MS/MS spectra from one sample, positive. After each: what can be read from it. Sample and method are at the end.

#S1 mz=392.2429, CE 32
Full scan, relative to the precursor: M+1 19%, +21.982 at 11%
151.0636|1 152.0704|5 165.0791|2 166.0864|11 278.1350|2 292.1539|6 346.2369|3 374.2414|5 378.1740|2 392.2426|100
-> Ion formula C22H34NO5+; adduct and structure open. Confidence 0.99. Eluted at 10.4 min.
Peak formulas, by exact mass: 151.0636 C8H9NO2+• | 152.0704 C8H10NO2+ | 165.0791 C9H11NO2+• | 166.0864 C9H12NO2+ | 292.1539 C16H22NO4+ | 346.2369 C21H32NO3+ | 392.2426 C22H34NO5+ (precursor)

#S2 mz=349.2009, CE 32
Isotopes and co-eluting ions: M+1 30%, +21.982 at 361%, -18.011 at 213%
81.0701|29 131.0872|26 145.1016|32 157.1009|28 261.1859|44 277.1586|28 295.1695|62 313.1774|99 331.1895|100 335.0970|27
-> Ion formula C20H29O5+; adduct and structure open. Confidence 0.97. Eluted at 10.5 min.
Peak formulas, by exact mass: 81.0701 C6H9+ | 145.1016 C11H13+ | 157.1009 C12H13+ | 261.1859 C17H25O2+ | 277.1586 C20H21O+ | 295.1695 C20H23O2+ | 331.1895 C20H27O4+

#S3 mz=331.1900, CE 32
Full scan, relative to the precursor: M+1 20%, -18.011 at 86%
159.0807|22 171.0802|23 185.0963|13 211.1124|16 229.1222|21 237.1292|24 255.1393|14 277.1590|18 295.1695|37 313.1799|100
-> Ion formula C20H27O4+; adduct and structure open. Confidence 1.00. Eluted at 10.3 min.
Peak formulas, by exact mass: 159.0807 C11H11O+ | 171.0802 C12H11O+ | 185.0963 C13H13O+ | 211.1124 C15H15O+ | 229.1222 C15H17O2+ | 277.1590 C20H21O+ | 295.1695 C20H23O2+ | 313.1799 C20H25O3+

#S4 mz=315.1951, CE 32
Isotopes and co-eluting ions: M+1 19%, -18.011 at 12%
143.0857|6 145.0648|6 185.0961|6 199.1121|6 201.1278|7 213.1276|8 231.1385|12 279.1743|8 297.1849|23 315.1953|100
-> Ion formula C20H27O3+; adduct and structure open. Confidence 1.00. Eluted at 10.3 min.
Peak formulas, by exact mass: 143.0857 C11H11+ | 145.0648 C10H9O+ | 185.0961 C13H13O+ | 199.1121 C14H15O+ | 201.1278 C14H17O+ | 213.1276 C15H17O+ | 231.1385 C15H19O2+ | 279.1743 C20H23O+ | 297.1849 C20H25O2+ | 315.1953 C20H27O3+ (precursor)

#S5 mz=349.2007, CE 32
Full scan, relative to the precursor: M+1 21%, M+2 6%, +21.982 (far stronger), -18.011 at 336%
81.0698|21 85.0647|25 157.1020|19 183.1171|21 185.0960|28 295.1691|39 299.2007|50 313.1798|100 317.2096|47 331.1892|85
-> Ion formula C20H29O5+; adduct and structure open. Confidence 1.00. Eluted at 10.2 min.
Peak formulas, by exact mass: 81.0698 C6H9+ | 85.0647 C5H9O+ | 157.1020 C12H13+ | 183.1171 C14H15+ | 185.0960 C13H13O+ | 295.1691 C20H23O2+ | 313.1798 C20H25O3+

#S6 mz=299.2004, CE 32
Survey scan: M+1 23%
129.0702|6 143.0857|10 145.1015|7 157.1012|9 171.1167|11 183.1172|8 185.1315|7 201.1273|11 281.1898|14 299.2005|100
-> Ion formula C20H27O2+; adduct and structure open. Confidence 1.00. Eluted at 10.2 min.
Peak formulas, by exact mass: 129.0702 C10H9+ | 143.0857 C11H11+ | 145.1015 C11H13+ | 157.1012 C12H13+ | 171.1167 C13H15+ | 183.1172 C14H15+ | 201.1273 C14H17O+ | 281.1898 C20H25O+ | 299.2005 C20H27O2+ (precursor)

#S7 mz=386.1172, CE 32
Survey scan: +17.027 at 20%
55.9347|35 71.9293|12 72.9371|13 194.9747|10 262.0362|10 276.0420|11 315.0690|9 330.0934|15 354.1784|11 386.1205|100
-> No annotation. Eluted at 10.3 min.

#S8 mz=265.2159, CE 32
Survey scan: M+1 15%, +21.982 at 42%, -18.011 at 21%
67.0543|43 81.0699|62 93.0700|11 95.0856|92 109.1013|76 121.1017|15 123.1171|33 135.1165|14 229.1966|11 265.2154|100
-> Ion formula C17H29O2+; adduct and structure open. Likely class: Fatty Acyls. Confidence 1.00. Eluted at 10.2 min.
Peak formulas, by exact mass: 67.0543 C5H7+ | 81.0699 C6H9+ | 93.0700 C7H9+ | 95.0856 C7H11+ | 109.1013 C8H13+ | 121.1017 C9H13+ | 123.1171 C9H15+ | 135.1165 C10H15+ | 265.2154 C17H29O2+ (precursor)

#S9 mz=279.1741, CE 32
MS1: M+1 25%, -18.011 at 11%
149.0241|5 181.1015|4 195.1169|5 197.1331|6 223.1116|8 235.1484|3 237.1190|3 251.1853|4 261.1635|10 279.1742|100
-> Ion formula C20H23O+; adduct and structure open. Confidence 0.97. Eluted at 10.5 min.
Peak formulas, by exact mass: 181.1015 C14H13+ | 195.1169 C15H15+ | 197.1331 C15H17+ | 223.1116 C16H15O+ | 235.1484 C18H19+ | 261.1635 C20H21+ | 279.1742 C20H23O+ (precursor)

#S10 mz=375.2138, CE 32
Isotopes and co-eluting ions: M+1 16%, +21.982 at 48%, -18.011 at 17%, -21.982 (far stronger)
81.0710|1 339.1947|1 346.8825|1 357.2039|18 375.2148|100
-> Ion formula C20H32NaO5+; adduct and structure open. Confidence 1.00. Eluted at 10.2 min.
Peak formulas, by exact mass: 357.2039 C20H30NaO4+ | 375.2148 C20H32NaO5+ (precursor)
Candidates for C20H32O5 [M+Na]+, with the chance of each: PGI2, CCCCCC(O)C=CC1C(O)CC2OC(=CCCCC(=O)O)CC21 0.08 | PGD2 (LMFA03010004), CCCCCC(O)C=CC1C(=O)CC(O)C1CC=CCCCC(=O)O 0.08 | none of these 0.84

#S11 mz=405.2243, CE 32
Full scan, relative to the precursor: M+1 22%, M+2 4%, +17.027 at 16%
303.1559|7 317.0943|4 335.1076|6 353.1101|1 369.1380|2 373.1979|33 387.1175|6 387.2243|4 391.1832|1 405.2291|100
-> Unassigned. Eluted at 10.2 min.

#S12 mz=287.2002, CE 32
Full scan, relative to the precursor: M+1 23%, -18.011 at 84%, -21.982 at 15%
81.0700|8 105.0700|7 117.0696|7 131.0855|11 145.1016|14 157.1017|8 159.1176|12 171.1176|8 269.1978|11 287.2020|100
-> Ion formula C19H27O2+; adduct and structure open. Confidence 0.99. Eluted at 10.4 min.
Peak formulas, by exact mass: 81.0700 C6H9+ | 105.0700 C8H9+ | 117.0696 C9H9+ | 131.0855 C10H11+ | 145.1016 C11H13+ | 157.1017 C12H13+ | 159.1176 C12H15+ | 171.1176 C13H15+ | 287.2020 C19H27O2+ (precursor)

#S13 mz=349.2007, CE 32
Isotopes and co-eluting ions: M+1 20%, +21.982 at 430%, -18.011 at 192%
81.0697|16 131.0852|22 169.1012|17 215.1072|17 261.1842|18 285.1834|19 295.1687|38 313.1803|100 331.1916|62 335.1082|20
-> Ion formula C20H29O5+; adduct and structure open. Confidence 1.00. Eluted at 10.3 min.
Peak formulas, by exact mass: 81.0697 C6H9+ | 131.0852 C10H11+ | 169.1012 C13H13+ | 215.1072 C14H15O2+ | 261.1842 C17H25O2+ | 295.1687 C20H23O2+ | 313.1803 C20H25O3+ | 331.1916 C20H27O4+

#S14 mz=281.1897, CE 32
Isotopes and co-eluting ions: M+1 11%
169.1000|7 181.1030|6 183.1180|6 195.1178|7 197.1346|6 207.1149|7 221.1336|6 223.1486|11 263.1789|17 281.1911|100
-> Ion formula C20H25O+; adduct and structure open. Confidence 0.99. Eluted at 10.3 min.
Peak formulas, by exact mass: 195.1178 C15H15+ | 221.1336 C17H17+ | 223.1486 C17H19+ | 263.1789 C20H23+ | 281.1911 C20H25O+ (precursor)

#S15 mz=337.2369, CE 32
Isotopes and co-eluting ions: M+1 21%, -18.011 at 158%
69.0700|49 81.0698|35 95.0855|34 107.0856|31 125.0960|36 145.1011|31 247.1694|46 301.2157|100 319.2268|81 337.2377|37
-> Ion formula C20H33O4+; adduct and structure open. Confidence 1.00. Eluted at 10.3 min.
Peak formulas, by exact mass: 69.0700 C5H9+ | 81.0698 C6H9+ | 95.0855 C7H11+ | 107.0856 C8H11+ | 125.0960 C8H13O+ | 145.1011 C11H13+ | 247.1694 C16H23O2+ | 301.2157 C20H29O2+ | 319.2268 C20H31O3+ | 337.2377 C20H33O4+ (precursor)

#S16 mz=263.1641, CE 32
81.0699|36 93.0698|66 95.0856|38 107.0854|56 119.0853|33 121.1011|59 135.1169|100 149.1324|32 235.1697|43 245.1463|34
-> Ion formula C16H23O3+; adduct and structure open. Confidence 1.00. Eluted at 10.3 min.
Peak formulas, by exact mass: 81.0699 C6H9+ | 93.0698 C7H9+ | 95.0856 C7H11+ | 107.0854 C8H11+ | 119.0853 C9H11+ | 121.1011 C9H13+ | 135.1169 C10H15+ | 149.1324 C11H17+ | 235.1697 C15H23O2+

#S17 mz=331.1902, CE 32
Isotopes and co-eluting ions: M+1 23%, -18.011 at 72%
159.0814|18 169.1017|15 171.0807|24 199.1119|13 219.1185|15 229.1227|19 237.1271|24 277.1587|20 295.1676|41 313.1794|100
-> Ion formula C20H27O4+; adduct and structure open. Confidence 1.00. Eluted at 10.5 min.
Peak formulas, by exact mass: 159.0814 C11H11O+ | 169.1017 C13H13+ | 171.0807 C12H11O+ | 199.1119 C14H15O+ | 229.1227 C15H17O2+ | 237.1271 C17H17O+ | 277.1587 C20H21O+ | 313.1794 C20H25O3+

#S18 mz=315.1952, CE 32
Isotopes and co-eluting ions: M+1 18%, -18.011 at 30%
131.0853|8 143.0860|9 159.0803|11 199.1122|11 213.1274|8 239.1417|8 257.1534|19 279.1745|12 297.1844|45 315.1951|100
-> Ion formula C20H27O3+; adduct and structure open. Confidence 1.00. Eluted at 10.2 min.
Peak formulas, by exact mass: 131.0853 C10H11+ | 143.0860 C11H11+ | 159.0803 C11H11O+ | 199.1122 C14H15O+ | 213.1274 C15H17O+ | 257.1534 C17H21O2+ | 279.1745 C20H23O+ | 297.1844 C20H25O2+ | 315.1951 C20H27O3+ (precursor)

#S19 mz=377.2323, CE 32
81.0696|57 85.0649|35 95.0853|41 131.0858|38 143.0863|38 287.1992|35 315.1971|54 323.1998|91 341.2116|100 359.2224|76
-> Ion formula C22H33O5+; adduct and structure open. Confidence 1.00. Eluted at 10.4 min.
Peak formulas, by exact mass: 81.0696 C6H9+ | 85.0649 C5H9O+ | 95.0853 C7H11+ | 131.0858 C10H11+ | 143.0863 C11H11+ | 323.1998 C22H27O2+ | 341.2116 C22H29O3+ | 359.2224 C22H31O4+
Candidates for C22H32O5 [M+H]+, with the chance of each: 20-epi-20-E4t-NeuroP, CCC(O)C=CC1C(O)CC(=O)C1CC=CCC=CCC=CCCC(=O)O 0.09 | 17-hydroxy-E4-neuroprostane, CCC=CCC(O)C=CC1C(O)CC(=O)C1CC=CCC=CCCC(=O)O 0.07 | CCC=CCC=CCC1C(=O)CC(O)C1C=CC(O)CC=CCCC(=O)O 0.03 | none of these 0.81

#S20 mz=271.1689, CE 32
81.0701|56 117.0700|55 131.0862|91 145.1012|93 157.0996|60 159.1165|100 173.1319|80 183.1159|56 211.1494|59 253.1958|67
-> Ion formula C18H23O2+; adduct and structure open. Confidence 0.99. Eluted at 10.3 min.
Peak formulas, by exact mass: 81.0701 C6H9+ | 117.0700 C9H9+ | 131.0862 C10H11+ | 145.1012 C11H13+ | 159.1165 C12H15+ | 173.1319 C13H17+

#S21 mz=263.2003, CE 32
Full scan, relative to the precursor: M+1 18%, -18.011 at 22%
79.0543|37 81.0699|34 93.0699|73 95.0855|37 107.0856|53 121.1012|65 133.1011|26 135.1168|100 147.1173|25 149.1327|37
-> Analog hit: FA 18:3;O | [M+H-H2O]+ | delta -14.0157 | -CH2. Ion formula C17H27O2+. The link is tentative. Eluted at 10.2 min.
Peak formulas, by exact mass: 79.0543 C6H7+ | 81.0699 C6H9+ | 93.0699 C7H9+ | 95.0855 C7H11+ | 107.0856 C8H11+ | 121.1012 C9H13+ | 133.1011 C10H13+ | 135.1168 C10H15+ | 147.1173 C11H15+ | 149.1327 C11H17+

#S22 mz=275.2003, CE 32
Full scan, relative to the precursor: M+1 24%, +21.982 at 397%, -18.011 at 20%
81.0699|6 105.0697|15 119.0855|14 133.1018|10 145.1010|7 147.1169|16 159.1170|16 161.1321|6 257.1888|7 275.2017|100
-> Ion formula C18H27O2+; adduct and structure open. Likely class: Fatty Acyls. Confidence 1.00. Eluted at 10.3 min.
Peak formulas, by exact mass: 81.0699 C6H9+ | 105.0697 C8H9+ | 119.0855 C9H11+ | 133.1018 C10H13+ | 145.1010 C11H13+ | 147.1169 C11H15+ | 159.1170 C12H15+ | 161.1321 C12H17+ | 275.2017 C18H27O2+ (precursor)

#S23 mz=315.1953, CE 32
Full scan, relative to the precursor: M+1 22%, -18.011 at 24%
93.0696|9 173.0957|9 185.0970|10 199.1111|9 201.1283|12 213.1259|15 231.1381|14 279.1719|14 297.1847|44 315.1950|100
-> Ion formula C20H27O3+; adduct and structure open. Confidence 1.00. Eluted at 10.4 min.
Peak formulas, by exact mass: 93.0696 C7H9+ | 173.0957 C12H13O+ | 185.0970 C13H13O+ | 199.1111 C14H15O+ | 201.1283 C14H17O+ | 231.1381 C15H19O2+ | 297.1847 C20H25O2+ | 315.1950 C20H27O3+ (precursor)
Candidates for C20H28O4 [M+H-H2O]+, with the chance of each: PGB3 (LMFA03010141), CCC=CCC(O)C=CC1=C(CC=CCCCC(=O)O)C(=O)CC1 0.15 | none of these 0.85

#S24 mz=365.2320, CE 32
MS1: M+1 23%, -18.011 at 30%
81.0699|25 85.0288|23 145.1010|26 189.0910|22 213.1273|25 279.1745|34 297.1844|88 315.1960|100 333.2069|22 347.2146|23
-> Ion formula C21H33O5+; adduct and structure open. Confidence 0.99. Eluted at 10.3 min.
Peak formulas, by exact mass: 81.0699 C6H9+ | 85.0288 C4H5O2+ | 145.1010 C11H13+ | 189.0910 C12H13O2+ | 279.1745 C20H23O+ | 297.1844 C20H25O2+ | 315.1960 C20H27O3+ | 333.2069 C20H29O4+

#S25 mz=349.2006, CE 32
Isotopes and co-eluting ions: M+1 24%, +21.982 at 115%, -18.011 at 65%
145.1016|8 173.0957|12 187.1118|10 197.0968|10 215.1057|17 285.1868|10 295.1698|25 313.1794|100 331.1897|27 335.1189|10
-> Ion C20H29O5+, likely [M+H]+ of C20H28O5; structure open. Confidence 0.77. Eluted at 10.4 min.
Peak formulas, by exact mass: 145.1016 C11H13+ | 173.0957 C12H13O+ | 187.1118 C13H15O+ | 295.1698 C20H23O2+ | 313.1794 C20H25O3+ | 331.1897 C20H27O4+

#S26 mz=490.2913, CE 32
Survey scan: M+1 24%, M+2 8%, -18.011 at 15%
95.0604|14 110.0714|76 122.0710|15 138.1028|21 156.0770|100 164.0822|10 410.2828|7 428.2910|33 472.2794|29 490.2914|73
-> Ion formula C26H40N3O6+; adduct and structure open. Confidence 1.00. Eluted at 10.2 min.
Peak formulas, by exact mass: 95.0604 C5H7N2+ | 110.0714 C5H8N3+ | 122.0710 C6H8N3+ | 138.1028 C7H12N3+ | 156.0770 C6H10N3O2+ | 164.0822 C8H10N3O+ | 428.2910 C25H38N3O3+ | 472.2794 C26H38N3O5+ | 490.2914 C26H40N3O6+ (precursor)
Candidates for C26H39N3O6 [M+H]+, with the chance of each: O=C(CCCCCCC1C(=O)C=CC1C=CC(O)CCCCCO)NC(Cc1cnc[nH]1)C(=O)O (in silico) 0.13 | CCCCCC(O)C=CC1C(=O)CC(=O)C1CCCCCCC(=O)NC(Cc1cnc[nH]1)C(=O)O (in silico) 0.05 | CCCCCC(O)C=CC1C2CC(OO2)C1CC=CCCCC(=O)NC(Cc1cnc[nH]1)C(=O)O (in silico) 0.03 | none of these 0.79

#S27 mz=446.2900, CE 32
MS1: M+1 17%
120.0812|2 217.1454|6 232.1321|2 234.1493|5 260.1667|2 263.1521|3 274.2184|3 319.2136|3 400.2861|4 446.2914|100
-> Ion formula C26H40NO5+; adduct and structure open. Confidence 0.94. Eluted at 10.5 min.
Peak formulas, by exact mass: 120.0812 C8H10N+ | 217.1454 C14H19NO+• | 234.1493 C14H20NO2+ | 263.1521 C15H21NO3+• | 319.2136 C19H29NO3+• | 400.2861 C25H38NO3+ | 446.2914 C26H40NO5+ (precursor)

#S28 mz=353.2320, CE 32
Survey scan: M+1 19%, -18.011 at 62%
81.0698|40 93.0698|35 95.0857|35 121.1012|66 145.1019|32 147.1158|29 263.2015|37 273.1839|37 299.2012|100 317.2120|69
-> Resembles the [M+H]+ spectrum of 16,16-dimethyl Prostaglandin E1 (CCCCC(C)(C)C(O)C=CC1C(O)CC(=O)C1CCCCCCC(=O)O, m/z 383.2792); the precursor differs by -C2H6. That gives C20H32O5 ([M+H]+). The link is tentative. Eluted at 10.2 min.
Peak formulas, by exact mass: 81.0698 C6H9+ | 93.0698 C7H9+ | 95.0857 C7H11+ | 121.1012 C9H13+ | 145.1019 C11H13+ | 299.2012 C20H27O2+ | 317.2120 C20H29O3+

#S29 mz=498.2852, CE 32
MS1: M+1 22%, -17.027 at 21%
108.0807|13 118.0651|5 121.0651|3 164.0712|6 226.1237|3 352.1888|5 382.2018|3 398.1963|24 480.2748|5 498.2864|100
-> Ion formula C29H40NO6+; adduct and structure open. Likely class: Carboxylic acids and derivatives. Confidence 0.98. Eluted at 10.5 min.
Peak formulas, by exact mass: 108.0807 C7H10N+ | 118.0651 C8H8N+ | 121.0651 C8H9O+ | 164.0712 C9H10NO2+ | 226.1237 C15H16NO+ | 352.1888 C19H28O6+• | 382.2018 C23H28NO4+ | 398.1963 C23H28NO5+ | 480.2748 C29H38NO5+ | 498.2864 C29H40NO6+ (precursor)

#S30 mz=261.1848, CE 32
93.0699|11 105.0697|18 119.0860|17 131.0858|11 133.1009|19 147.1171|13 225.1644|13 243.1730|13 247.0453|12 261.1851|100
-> Ion formula C17H25O2+; adduct and structure open. Confidence 0.99. Eluted at 10.2 min.
Peak formulas, by exact mass: 93.0699 C7H9+ | 105.0697 C8H9+ | 119.0860 C9H11+ | 131.0858 C10H11+ | 133.1009 C10H13+ | 147.1171 C11H15+ | 225.1644 C17H21+ | 261.1851 C17H25O2+ (precursor)

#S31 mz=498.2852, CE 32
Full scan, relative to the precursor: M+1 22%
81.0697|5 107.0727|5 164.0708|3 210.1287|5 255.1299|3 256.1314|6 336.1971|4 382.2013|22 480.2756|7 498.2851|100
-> Ion formula C29H40NO6+; adduct and structure open. Confidence 0.98. Eluted at 10.2 min.
Peak formulas, by exact mass: 81.0697 C6H9+ | 107.0727 C7H9N+• | 164.0708 C9H10NO2+ | 210.1287 C15H16N+ | 256.1314 C13H20O5+• | 336.1971 C22H26NO2+ | 382.2013 C23H28NO4+ | 480.2756 C29H38NO5+ | 498.2851 C29H40NO6+ (precursor)

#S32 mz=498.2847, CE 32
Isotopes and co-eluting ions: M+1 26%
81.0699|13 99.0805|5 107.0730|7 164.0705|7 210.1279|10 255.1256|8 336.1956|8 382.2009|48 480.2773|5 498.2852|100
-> Ion formula C29H40NO6+; adduct and structure open. Confidence 0.98. Eluted at 10.3 min.
Peak formulas, by exact mass: 81.0699 C6H9+ | 99.0805 C6H11O+ | 107.0730 C7H9N+• | 164.0705 C9H10NO2+ | 210.1279 C15H16N+ | 255.1256 C16H17NO2+• | 336.1956 C22H26NO2+ | 382.2009 C23H28NO4+ | 498.2852 C29H40NO6+ (precursor)

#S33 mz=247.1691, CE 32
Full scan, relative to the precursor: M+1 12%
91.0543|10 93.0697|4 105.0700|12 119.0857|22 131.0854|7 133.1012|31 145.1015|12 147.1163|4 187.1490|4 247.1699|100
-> Ion formula C16H23O2+; adduct and structure open. Confidence 1.00. Eluted at 10.3 min.
Peak formulas, by exact mass: 91.0543 C7H7+ | 93.0697 C7H9+ | 105.0700 C8H9+ | 119.0857 C9H11+ | 131.0854 C10H11+ | 133.1012 C10H13+ | 145.1015 C11H13+ | 147.1163 C11H15+ | 187.1490 C14H19+ | 247.1699 C16H23O2+ (precursor)

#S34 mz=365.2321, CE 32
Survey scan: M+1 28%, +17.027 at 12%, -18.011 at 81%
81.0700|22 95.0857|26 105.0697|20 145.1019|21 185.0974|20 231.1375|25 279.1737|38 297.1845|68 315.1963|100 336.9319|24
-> Ion formula C21H33O5+; adduct and structure open. Confidence 0.99. Eluted at 10.4 min.
Peak formulas, by exact mass: 81.0700 C6H9+ | 95.0857 C7H11+ | 105.0697 C8H9+ | 145.1019 C11H13+ | 231.1375 C15H19O2+ | 279.1737 C20H23O+ | 297.1845 C20H25O2+ | 315.1963 C20H27O3+

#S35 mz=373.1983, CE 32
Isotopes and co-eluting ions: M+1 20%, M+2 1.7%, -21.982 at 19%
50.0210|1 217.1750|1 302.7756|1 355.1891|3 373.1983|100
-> Ion formula C20H30NaO5+; adduct and structure open. Confidence 1.00. Eluted at 10.5 min.
Peak formulas, by exact mass: 355.1891 C20H28NaO4+ | 373.1983 C20H30NaO5+ (precursor)

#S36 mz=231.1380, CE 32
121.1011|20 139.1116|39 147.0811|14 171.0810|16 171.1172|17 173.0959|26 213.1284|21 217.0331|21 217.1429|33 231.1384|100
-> Ion formula C15H19O2+; adduct and structure open. Confidence 0.99. Eluted at 10.3 min.
Peak formulas, by exact mass: 121.1011 C9H13+ | 139.1116 C9H15O+ | 147.0811 C10H11O+ | 171.0810 C12H11O+ | 171.1172 C13H15+ | 173.0959 C12H13O+ | 213.1284 C15H17O+ | 231.1384 C15H19O2+ (precursor)

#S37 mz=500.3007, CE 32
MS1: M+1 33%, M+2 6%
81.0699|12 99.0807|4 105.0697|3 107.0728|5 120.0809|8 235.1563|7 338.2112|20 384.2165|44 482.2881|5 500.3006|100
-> Ion formula C29H42NO6+; adduct and structure open. Confidence 0.99. Eluted at 10.2 min.
Peak formulas, by exact mass: 81.0699 C6H9+ | 99.0807 C6H11O+ | 105.0697 C8H9+ | 107.0728 C7H9N+• | 120.0809 C8H10N+ | 235.1563 C14H21NO2+• | 338.2112 C22H28NO2+ | 384.2165 C23H30NO4+ | 500.3006 C29H42NO6+ (precursor)

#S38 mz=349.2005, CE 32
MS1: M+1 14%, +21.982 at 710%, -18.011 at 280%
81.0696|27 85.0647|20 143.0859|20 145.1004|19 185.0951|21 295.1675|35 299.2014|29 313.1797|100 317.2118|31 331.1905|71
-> Ion formula C20H29O5+; adduct and structure open. Confidence 1.00. Eluted at 10.3 min.
Peak formulas, by exact mass: 81.0696 C6H9+ | 85.0647 C5H9O+ | 143.0859 C11H11+ | 145.1004 C11H13+ | 313.1797 C20H25O3+ | 331.1905 C20H27O4+

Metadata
Mass spectrometer: Thermo Q Exactive HF-X Orbitrap
Study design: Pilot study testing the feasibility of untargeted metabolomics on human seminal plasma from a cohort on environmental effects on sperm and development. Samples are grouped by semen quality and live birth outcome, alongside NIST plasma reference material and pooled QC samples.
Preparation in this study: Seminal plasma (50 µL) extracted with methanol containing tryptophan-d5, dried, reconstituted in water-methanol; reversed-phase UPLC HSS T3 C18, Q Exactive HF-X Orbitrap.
Run type: pooled QC
Run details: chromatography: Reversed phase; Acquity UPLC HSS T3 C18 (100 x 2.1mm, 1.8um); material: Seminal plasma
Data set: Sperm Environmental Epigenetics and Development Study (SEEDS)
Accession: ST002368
